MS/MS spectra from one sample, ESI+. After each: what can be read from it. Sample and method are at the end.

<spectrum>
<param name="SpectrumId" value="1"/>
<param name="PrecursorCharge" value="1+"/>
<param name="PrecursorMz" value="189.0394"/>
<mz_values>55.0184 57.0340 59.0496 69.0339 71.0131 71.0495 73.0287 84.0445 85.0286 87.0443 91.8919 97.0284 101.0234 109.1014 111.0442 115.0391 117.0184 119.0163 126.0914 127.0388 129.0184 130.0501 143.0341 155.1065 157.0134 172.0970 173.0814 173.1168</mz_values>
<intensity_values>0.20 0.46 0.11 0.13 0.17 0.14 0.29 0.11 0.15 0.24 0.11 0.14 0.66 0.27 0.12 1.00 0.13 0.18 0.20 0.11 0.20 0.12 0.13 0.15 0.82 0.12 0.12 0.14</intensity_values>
<assignment>"C3H3O+" "C3H5O+" "C3H7O+" "C4H5O+" "C3H3O2+" "C4H7O+" "C3H5O2+" "" "C4H5O2+" "C4H7O2+" "" "C5H5O2+ loss of C2H4O4" "C4H5O3+ loss of C3H4O3" "" "C6H7O2+ loss of CH2O4" "C5H7O3+ loss of C2H2O3" "C4H5O4+ loss of C3H4O2" "" "" "C6H7O3+ loss of CH2O3" "C5H5O4+ loss of C2H4O2" "" "C6H7O4+ loss of CH2O2" "" "C6H5O5+ loss of CH4O" "" "" ""</assignment>
</spectrum>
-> Composition C7H9O6+; not identified further. (p = 0.99). tR 0.3 min.

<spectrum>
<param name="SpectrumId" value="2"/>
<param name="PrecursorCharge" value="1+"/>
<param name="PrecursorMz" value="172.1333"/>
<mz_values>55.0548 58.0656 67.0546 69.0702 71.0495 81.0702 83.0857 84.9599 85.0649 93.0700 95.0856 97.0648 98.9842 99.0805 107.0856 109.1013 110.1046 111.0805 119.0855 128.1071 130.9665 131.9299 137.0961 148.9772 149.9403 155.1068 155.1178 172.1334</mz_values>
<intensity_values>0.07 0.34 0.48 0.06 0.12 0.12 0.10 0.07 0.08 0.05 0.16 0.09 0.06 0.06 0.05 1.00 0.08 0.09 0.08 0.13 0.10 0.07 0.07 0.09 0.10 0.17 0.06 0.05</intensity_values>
<assignment>"C4H7+" "" "C5H7+" "C5H9+" "C4H7O+" "C6H9+ loss of C3H9NO2" "C6H11+ loss of C3H7NO2" "" "C5H9O+ loss of C4H9NO" "C7H9+ loss of C2H9NO2" "C7H11+ loss of C2H7NO2" "C6H9O+ loss of C3H9NO" "" "C6H11O+ loss of C3H7NO" "C8H11+ loss of CH7NO2" "C8H13+ loss of CH5NO2" "" "C7H11O+ loss of C2H7NO" "C9H11+ loss of 2 H2O + NH3" "C7H14NO+ loss of C2H4O" "" "" "C9H13O+ loss of H2O + NH3" "" "" "C9H15O2+ loss of NH3" "" "precursor"</assignment>
</spectrum>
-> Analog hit: FA 9:2 | [M+H]+ | delta +17.0265 | +H3N. That gives C9H18NO2+. The scaffold is a hypothesis. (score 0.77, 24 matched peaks). tR 1.3 min.

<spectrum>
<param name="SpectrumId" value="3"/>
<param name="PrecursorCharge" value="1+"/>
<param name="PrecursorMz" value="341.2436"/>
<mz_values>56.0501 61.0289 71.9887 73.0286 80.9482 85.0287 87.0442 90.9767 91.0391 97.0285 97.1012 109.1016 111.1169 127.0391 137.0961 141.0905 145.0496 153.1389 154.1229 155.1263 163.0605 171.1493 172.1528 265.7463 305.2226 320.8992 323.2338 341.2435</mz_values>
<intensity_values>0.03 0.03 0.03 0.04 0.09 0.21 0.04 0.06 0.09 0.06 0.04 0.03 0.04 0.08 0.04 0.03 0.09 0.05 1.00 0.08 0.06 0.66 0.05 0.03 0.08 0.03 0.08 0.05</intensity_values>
<assignment>"" "" "" "" "" "C4H5O2+" "" "" "C3H7O3+" "C5H5O2+" "" "" "C8H15+" "C6H7O3+" "" "" "C6H9O4+" "C9H17N2+" "C9H16NO+" "" "" "C9H19N2O+" "" "" "C18H29N2O2+ loss of 2 H2O" "" "C18H31N2O3+ loss of H2O" "precursor"</assignment>
</spectrum>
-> Likely formula C18H32N2O4 ([M+H]+, ion C18H33N2O4+). (p = 0.89). tR 3.0 min.

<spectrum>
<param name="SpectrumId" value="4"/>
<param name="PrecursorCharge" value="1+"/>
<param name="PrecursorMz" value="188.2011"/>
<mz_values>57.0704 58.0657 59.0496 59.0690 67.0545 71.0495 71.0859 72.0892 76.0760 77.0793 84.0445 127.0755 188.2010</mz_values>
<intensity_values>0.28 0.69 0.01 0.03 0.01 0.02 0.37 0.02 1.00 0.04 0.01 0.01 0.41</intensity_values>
<assignment>"C4H9+" "C3H8N+" "" "" "" "" "C5H11+" "" "C3H10NO+" "" "" "" "precursor"</assignment>
</spectrum>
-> Likely formula C11H25NO ([M+H]+, ion C11H26NO+). Likely class: Organonitrogen compounds. (p = 1.00). tR 3.4 min.

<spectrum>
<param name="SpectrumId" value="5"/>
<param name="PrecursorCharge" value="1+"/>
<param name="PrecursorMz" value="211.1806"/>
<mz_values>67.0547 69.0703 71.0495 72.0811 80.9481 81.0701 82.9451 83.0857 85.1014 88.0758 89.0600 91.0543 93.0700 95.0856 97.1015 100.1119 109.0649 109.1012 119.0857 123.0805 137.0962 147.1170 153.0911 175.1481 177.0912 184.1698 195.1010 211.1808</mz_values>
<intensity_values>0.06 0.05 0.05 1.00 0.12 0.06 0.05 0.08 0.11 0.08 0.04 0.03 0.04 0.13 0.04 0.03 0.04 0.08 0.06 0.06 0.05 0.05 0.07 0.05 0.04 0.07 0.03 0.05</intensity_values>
<assignment>"C5H7+" "C5H9+" "C4H7O+" "C4H10N+" "" "C6H9+" "" "C6H11+" "C6H13+" "C4H10NO+" "" "" "" "C7H11+" "" "" "" "C8H13+" "C9H11+ loss of C3H12N2O" "C8H11O+ loss of C4H12N2" "C9H13O+ loss of C3H10N2" "C11H15+ loss of CH8N2O" "" "" "" "C11H22NO+ loss of HCN" "" "precursor"</assignment>
</spectrum>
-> Likely formula C12H22N2O ([M+H]+, ion C12H23N2O+). (p = 0.92). tR 4.0 min.

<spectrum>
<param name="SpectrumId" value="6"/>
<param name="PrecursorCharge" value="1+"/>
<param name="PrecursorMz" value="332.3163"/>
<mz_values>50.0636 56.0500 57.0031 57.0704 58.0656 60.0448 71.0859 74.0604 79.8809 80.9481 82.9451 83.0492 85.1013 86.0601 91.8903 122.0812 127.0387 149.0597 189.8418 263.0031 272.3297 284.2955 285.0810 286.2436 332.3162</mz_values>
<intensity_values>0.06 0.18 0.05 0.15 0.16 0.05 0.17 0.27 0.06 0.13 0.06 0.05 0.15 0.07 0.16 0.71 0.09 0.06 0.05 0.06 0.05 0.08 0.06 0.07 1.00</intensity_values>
<assignment>"" "C3H6N+" "" "C4H9+" "C3H8N+" "C2H6NO+" "C5H11+" "C3H8NO+" "" "" "" "C5H7O+" "C6H13+" "C4H8NO+" "" "C4H12NO3+" "" "" "" "" "" "C18H38NO+ loss of CH4O2" "" "" "precursor"</assignment>
</spectrum>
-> Composition C19H42NO3+; not identified further. Likely class: Organonitrogen compounds. (p = 0.95). tR 4.7 min.
Ranked candidates for C19H42NO3 [M]+: CCCCCCCCCCCCCCC[N+](O)(CCO)CCO (in silico) (15%); none of these (85%)

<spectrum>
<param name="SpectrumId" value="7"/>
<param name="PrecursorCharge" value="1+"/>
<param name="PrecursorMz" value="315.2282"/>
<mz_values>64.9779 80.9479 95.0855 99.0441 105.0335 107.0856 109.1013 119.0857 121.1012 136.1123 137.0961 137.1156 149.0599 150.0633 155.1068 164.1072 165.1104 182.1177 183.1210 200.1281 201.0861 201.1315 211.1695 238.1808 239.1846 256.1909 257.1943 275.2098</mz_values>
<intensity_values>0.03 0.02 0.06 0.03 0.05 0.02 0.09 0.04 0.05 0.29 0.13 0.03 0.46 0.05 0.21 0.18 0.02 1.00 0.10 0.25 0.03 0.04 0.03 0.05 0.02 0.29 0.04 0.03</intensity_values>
<assignment>"" "" "C7H11+" "" "C7H5O+" "" "C8H13+" "C9H11+" "C9H13+" "C9H14N+" "C9H13O+" "" "C9H9O2+" "" "C9H15O2+" "C10H14NO+" "" "C10H16NO2+" "" "C10H18NO3+" "" "" "" "C14H24NO2+ loss of C2H7NO2" "" "C14H26NO3+ loss of C2H5NO" "" ""</assignment>
</spectrum>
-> Composition C16H31N2O4+; not identified further. (p = 1.00). tR 4.9 min.

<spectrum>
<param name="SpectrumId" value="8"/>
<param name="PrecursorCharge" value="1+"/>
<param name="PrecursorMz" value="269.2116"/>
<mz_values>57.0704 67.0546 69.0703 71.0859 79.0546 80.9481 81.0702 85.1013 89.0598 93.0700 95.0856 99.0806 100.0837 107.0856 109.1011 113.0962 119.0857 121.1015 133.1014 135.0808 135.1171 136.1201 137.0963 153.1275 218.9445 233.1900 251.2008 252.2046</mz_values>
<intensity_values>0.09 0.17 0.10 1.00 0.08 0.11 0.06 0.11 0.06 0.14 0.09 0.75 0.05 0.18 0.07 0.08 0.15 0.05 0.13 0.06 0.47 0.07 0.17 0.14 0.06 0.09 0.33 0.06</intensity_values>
<assignment>"C4H9+" "C5H7+" "C5H9+" "C5H11+" "C6H7+" "" "C6H9+" "C6H13+" "" "C7H9+" "C7H11+" "C6H11O+" "" "C8H11+" "C8H13+" "C7H13O+" "C9H11+" "C9H13+" "C10H13+" "C9H11O+" "C10H15+" "" "C9H13O+" "C10H17O+" "" "C16H25O+ loss of 2 H2O" "C16H27O2+ loss of H2O" ""</assignment>
</spectrum>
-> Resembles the [M+H-H2O]+ spectrum of FA 18:1;O2 (m/z 297.2424); the precursor differs by -C2H4. That gives C16H29O3+. The link is tentative. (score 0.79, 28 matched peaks). tR 5.1 min.

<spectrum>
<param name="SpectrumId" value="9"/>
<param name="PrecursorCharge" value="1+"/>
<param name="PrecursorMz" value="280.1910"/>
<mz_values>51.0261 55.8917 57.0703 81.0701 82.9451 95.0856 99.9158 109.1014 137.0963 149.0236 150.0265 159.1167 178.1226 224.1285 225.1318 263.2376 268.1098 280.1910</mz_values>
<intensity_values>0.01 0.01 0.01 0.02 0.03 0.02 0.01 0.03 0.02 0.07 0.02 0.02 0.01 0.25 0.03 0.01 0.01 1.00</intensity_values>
<assignment>"" "" "C4H9+" "C6H9+" "" "C7H11+" "" "C8H13+" "C9H13O+" "C8H5O3+" "" "C12H15+" "C11H16NO+" "C12H18NO3+ loss of C4H8" "" "" "" "precursor"</assignment>
</spectrum>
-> Composition C16H26NO3+; not identified further. (p = 0.99). tR 5.2 min.

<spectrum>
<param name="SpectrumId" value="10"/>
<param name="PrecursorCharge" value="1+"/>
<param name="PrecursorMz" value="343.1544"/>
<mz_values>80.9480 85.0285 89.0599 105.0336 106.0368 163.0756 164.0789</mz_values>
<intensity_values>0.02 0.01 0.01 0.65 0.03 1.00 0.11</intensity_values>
<assignment>"" "" "" "C7H5O+" "" "C10H11O2+" ""</assignment>
</spectrum>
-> Composition C20H23O5+; not identified further. (p = 1.00). tR 5.4 min.

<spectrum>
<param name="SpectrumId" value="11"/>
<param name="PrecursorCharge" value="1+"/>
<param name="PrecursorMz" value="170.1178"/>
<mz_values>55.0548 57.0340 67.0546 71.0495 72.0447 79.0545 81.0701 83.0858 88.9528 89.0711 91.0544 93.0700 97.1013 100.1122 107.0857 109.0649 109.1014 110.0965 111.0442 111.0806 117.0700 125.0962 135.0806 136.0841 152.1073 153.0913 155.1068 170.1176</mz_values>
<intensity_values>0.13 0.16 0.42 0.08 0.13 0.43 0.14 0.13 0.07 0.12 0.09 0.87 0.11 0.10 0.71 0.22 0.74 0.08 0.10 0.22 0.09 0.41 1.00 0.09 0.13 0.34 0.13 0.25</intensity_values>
<assignment>"C4H7+" "C3H5O+" "C5H7+" "C4H7O+ loss of C5H9NO" "C3H6NO+ loss of C6H10O" "C6H7+ loss of C3H9NO2" "C6H9+ loss of C3H7NO2" "C6H11+ loss of C3H5NO2" "" "" "C7H7+ loss of C2H9NO2" "C7H9+ loss of C2H7NO2" "C7H13+ loss of C2H3NO2" "C6H14N+ loss of C3H2O2" "C8H11+ loss of CH5NO2" "C7H9O+ loss of C2H7NO" "C8H13+ loss of CH3NO2" "C7H12N+ loss of C2H4O2" "C6H7O2+ loss of C3H9N" "C7H11O+ loss of C2H5NO" "C9H9+ loss of 2 H2O + NH3" "C8H13O+ loss of CH3NO" "C9H11O+ loss of H2O + NH3" "" "C9H14NO+ loss of H2O" "C9H13O2+ loss of NH3" "" "precursor"</assignment>
</spectrum>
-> Ion formula probably C9H16NO2+. (p = 0.87). tR 5.7 min.

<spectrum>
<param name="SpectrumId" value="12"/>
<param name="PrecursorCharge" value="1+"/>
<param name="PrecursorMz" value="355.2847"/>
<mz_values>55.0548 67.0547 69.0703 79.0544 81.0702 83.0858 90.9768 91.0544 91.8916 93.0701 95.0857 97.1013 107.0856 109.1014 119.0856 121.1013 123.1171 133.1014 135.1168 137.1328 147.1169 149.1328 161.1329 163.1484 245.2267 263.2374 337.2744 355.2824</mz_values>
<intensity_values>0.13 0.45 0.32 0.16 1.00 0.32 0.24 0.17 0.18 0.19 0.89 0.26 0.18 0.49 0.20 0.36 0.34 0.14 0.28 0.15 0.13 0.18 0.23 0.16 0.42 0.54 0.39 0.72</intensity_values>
<assignment>"" "" "" "C6H7+" "C6H9+" "C6H11+" "" "C7H7+" "" "C7H9+" "C7H11+" "C7H13+" "C8H11+" "C8H13+" "C9H11+" "C9H13+" "C9H15+" "C10H13+" "C10H15+" "C10H17+" "C11H15+" "C11H17+" "C12H17+" "C12H19+" "C18H29+" "C18H31O+ loss of C3H8O3" "C21H37O3+ loss of H2O" "precursor"</assignment>
</spectrum>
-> C21H38O4, [M+H]+: MG 18:2 or an isomer (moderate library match). Class: monoacylglycerol. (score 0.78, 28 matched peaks). tR 6.0 min.

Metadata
Organism or sample type: Homo sapiens
MS platform: Q Exactive
Study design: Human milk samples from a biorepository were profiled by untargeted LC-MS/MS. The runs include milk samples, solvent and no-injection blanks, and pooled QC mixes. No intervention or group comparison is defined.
Material: human milk
MassIVE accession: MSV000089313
